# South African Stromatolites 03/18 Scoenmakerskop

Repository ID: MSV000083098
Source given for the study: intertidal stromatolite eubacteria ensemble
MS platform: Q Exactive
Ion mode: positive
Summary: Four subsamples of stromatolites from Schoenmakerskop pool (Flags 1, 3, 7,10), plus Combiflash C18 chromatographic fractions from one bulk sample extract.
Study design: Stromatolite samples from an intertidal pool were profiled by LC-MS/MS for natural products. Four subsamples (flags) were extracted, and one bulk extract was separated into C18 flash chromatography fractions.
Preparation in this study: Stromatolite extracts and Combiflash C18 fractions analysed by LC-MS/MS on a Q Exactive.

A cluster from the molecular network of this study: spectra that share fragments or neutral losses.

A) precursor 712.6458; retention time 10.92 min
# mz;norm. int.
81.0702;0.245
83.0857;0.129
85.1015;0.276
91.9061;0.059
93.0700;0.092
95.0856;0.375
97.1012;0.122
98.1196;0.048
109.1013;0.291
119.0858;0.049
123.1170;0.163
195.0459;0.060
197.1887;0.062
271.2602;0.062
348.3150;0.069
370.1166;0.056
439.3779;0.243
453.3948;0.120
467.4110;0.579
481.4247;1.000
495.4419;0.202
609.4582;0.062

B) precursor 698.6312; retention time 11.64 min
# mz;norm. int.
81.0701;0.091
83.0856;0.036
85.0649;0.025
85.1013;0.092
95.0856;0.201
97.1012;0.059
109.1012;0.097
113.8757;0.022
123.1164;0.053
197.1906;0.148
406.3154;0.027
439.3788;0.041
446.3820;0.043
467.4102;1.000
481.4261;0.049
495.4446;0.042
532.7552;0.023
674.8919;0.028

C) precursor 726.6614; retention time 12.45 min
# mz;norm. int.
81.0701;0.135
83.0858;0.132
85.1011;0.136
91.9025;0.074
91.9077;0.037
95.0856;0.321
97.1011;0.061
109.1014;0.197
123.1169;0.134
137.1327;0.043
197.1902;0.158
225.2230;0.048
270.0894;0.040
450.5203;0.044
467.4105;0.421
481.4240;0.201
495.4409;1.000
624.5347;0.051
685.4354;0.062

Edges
C vs B: delta m/z 28.0302, +C2H4
A vs B: delta m/z 14.0146, +CH2

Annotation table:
B: triacylglycerol; TG 39:0; C42H80O6; [M+NH4]+.
C: Level 3: TG 41:0 | C44H84O6 | [M+NH4]+. Only the total of carbons and double bonds is known.
A: Fragments: 481.4247 C30H57O4+, 467.4110 C29H55O4+, 109.1013 C8H13+, 95.0856 C7H11+, 85.1015 C6H13+, 81.0702 C6H9+. [M+NH4]+ of TG 40:0, C43H82O6 (rule-based lipid annotation).
